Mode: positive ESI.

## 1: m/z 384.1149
{104.107, 4}|{136.062, 6} C5H6N5+|{161.045, 3}|{162.078, 10} C7H8N5+|{184.073, 12}|{188.057, 3} C8H6N5O+|{192.051, 5} C7H6N5O2+|{206.067, 5}|{234.062, 10} C9H8N5O3+|{252.073, 100} C9H10N5O4+|{349.089, 3}|{366.116, 3}|{367.102, 4}|{384.115, 15} C14H18N5O8+ (precursor)
Annotation: Level 3: C14H17N5O8 | [M+H]+ | S-N6-succinyladenosine or isomer | O=C(O)CC(Nc1ncnc2c1ncn2C1OC(CO)C(O)C1O)C(=O)O. Belongs to Nucleosides, nucleotides, and analogues / Purine nucleosides. RT = 2.1 min

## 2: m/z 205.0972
{118.065, 10} C8H8N+ (C3H5NO2 lost)|{132.081, 4} C9H10N+ (C2H3NO2 lost)|{144.081, 13} C10H10N+ (CH3NO2 lost)|{146.060, 82} C9H8NO+ (C2H5NO lost)|{159.092, 8} C10H11N2+ (CH2O2 lost)|{170.060, 4} C11H8NO+ (H2O + NH3 lost)|{188.071, 100} C11H10NO2+ (NH3 lost)|{205.098, 5} C11H13N2O2+ (precursor)
Annotation: [M+H]+ of Tryptophan (C11H12N2O2); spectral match. NC(Cc1c[nH]c2ccccc12)C(=O)O Alternative with the same formula: O=C(O)CNCc1c[nH]c2ccccc12. Class: Indoles and derivatives. RT = 2.6 min

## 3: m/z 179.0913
{87.044, 11} C4H7O2+ (C3H8O3 lost)|{89.060, 8} C4H9O2+ (C3H6O3 lost)|{103.039, 3}|{117.055, 100} C5H9O3+ (C2H6O2 lost)
Annotation: Ion C7H15O5+, likely [M+H]+ of C7H14O5; structure open. Estimated probability 1.00. RT = 2.1 min.
Chance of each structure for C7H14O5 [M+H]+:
2-(2-hydroxyethoxy)ethyl 2-methoxyacetate, COCC(=O)OCCOCCO, p=17%
other, p=83%

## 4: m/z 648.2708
{85.029, 24} C4H5O2+|{85.065, 8} C5H9O+|{95.049, 18} C6H7O+|{99.044, 5} C5H7O2+|{109.065, 9} C7H9O+|{111.044, 9} C6H7O2+|{113.060, 10} C6H9O2+|{121.028, 24} C7H5O2+|{121.065, 5} C8H9O+|{127.039, 6} C6H7O3+|{127.075, 15} C7H11O2+|{137.060, 9} C8H9O2+|{139.039, 8} C7H7O3+|{141.018, 100} C6H5O4+|{141.055, 5} C7H9O3+|{147.045, 6} C9H7O2+|{151.039, 11} C8H7O3+|{151.075, 6} C9H11O2+|{155.034, 10} C7H7O4+|{165.055, 11} C9H9O3+|{167.034, 13} C8H7O4+|{169.050, 22} C8H9O4+|{179.070, 13} C10H11O3+|{185.045, 6} C8H9O5+|{193.050, 17} C10H9O4+|{207.029, 9} C10H7O5+|{207.065, 10} C11H11O4+|{211.060, 8} C10H11O5+|{225.040, 31}|{225.076, 58} C11H13O5+|{239.091, 9} C12H15O5+|{243.086, 13} C11H15O6+|{257.066, 10} C11H13O7+|{257.103, 10} C12H17O6+|{275.113, 22} C12H19O7+|{307.139, 24} C13H23O8+
Annotation: Ion C25H46NO18+, likely [M+NH4]+ of C25H42O18; structure open. Estimated probability 0.96. RT = 3.1 min

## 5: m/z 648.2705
{85.029, 25} C4H5O2+|{85.065, 9} C5H9O+|{95.049, 22} C6H7O+|{97.065, 6} C6H9O+|{109.065, 11} C7H9O+|{111.044, 7} C6H7O2+|{113.023, 9} C5H5O3+|{113.060, 10} C6H9O2+|{121.028, 28} C7H5O2+|{121.065, 6} C8H9O+|{125.060, 7} C7H9O2+|{127.039, 6} C6H7O3+|{127.075, 14} C7H11O2+|{137.060, 8} C8H9O2+|{139.039, 7} C7H7O3+|{141.018, 100} C6H5O4+|{151.039, 8} C8H7O3+|{151.076, 6} C9H11O2+|{155.034, 17} C7H7O4+|{165.055, 13} C9H9O3+|{167.034, 12} C8H7O4+|{169.050, 18} C8H9O4+|{179.034, 10} C9H7O4+|{179.070, 14} C10H11O3+|{185.045, 6} C8H9O5+|{193.050, 15} C10H9O4+|{225.040, 52} C10H9O6+|{225.075, 53} C11H13O5+|{239.055, 17} C11H11O6+|{239.091, 10} C12H15O5+|{243.086, 11} C11H15O6+|{257.066, 15} C11H13O7+|{257.102, 10} C12H17O6+|{275.113, 20} C12H19O7+|{289.093, 7} C12H17O8+|{307.139, 24} C13H23O8+
Annotation: Ion C25H46NO18+, likely [M+NH4]+ of C25H42O18; structure open. Estimated probability 0.96. RT = 2.5 min

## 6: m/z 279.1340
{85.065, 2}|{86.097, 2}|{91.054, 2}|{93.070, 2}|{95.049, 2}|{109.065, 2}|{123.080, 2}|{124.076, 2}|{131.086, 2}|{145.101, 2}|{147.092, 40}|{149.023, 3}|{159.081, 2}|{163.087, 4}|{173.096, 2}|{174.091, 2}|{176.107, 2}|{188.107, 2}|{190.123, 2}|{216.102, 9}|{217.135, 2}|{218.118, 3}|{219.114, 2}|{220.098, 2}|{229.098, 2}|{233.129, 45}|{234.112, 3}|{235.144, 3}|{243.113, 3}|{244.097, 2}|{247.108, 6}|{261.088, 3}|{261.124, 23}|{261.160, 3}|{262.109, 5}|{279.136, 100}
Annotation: No annotation. RT = 2.7 min

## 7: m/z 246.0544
{85.029, 2} C4H5O2+|{88.039, 2}|{94.029, 2}|{95.060, 15} C5H7N2+|{97.076, 5} C5H9N2+|{99.044, 2}|{109.076, 4} C6H9N2+|{110.060, 2} C6H8NO+|{111.044, 2}|{111.055, 11} C5H7N2O+|{125.060, 2} C7H9O2+|{126.054, 2}|{128.071, 2}|{135.079, 3}|{138.103, 28} C7H12N3+|{142.086, 2}|{152.082, 5} C7H10N3O+ (CH2O3S lost)|{159.023, 3} C5H7N2O2S+ (C3H5NO2 lost)|{200.049, 52} C7H10N3O2S+ (CH2O2 lost)|{218.060, 3} C7H12N3O3S+ (CO lost)|{228.120, 2}|{246.055, 100} C8H12N3O4S+ (precursor)
Annotation: Best ion formula, uncertain: C8H12N3O4S+. Estimated probability 0.89. RT = 1.5 min

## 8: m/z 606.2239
{81.034, 95} C5H5O+|{83.049, 4}|{85.029, 21} C4H5O2+|{87.044, 4}|{97.028, 39} C5H5O2+|{99.044, 57} C5H7O2+|{103.039, 9} C4H7O3+|{109.029, 5} C6H5O2+|{111.044, 9} C6H7O2+|{113.023, 10} C5H5O3+|{113.060, 97} C6H9O2+|{115.039, 24} C5H7O3+|{127.039, 32} C6H7O3+|{133.050, 13} C5H9O4+|{139.039, 4}|{141.055, 9} C7H9O3+|{143.070, 13} C7H11O3+|{145.050, 25} C6H9O4+|{149.045, 44} C5H9O5+|{157.050, 4}|{159.065, 100} C7H11O4+|{169.050, 5} C8H9O4+|{211.060, 9} C10H11O5+|{229.072, 5}|{241.071, 18} C11H13O6+|{245.064, 4}|{247.081, 5} C10H15O7+|{259.081, 8} C11H15O7+|{263.076, 10} C10H15O8+|{265.092, 4} C10H17O8+|{293.087, 6} C11H17O9+|{325.114, 5} C12H21O10+
Annotation: Best ion formula, uncertain: C22H40NO18+. Estimated probability 0.89. RT = 1.0 min

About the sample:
Source given for the study: environmental samples
Acquired on: Q Exactive
Preparation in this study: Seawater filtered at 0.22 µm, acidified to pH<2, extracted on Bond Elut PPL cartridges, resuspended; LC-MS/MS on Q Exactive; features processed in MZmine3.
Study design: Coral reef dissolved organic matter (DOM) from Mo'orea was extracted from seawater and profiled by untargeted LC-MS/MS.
Method: Q Exactive LC-MS/MS, PPL extract
Setting: coral reef, Mo'orea
Material: seawater DOM (PPL extract)
Project: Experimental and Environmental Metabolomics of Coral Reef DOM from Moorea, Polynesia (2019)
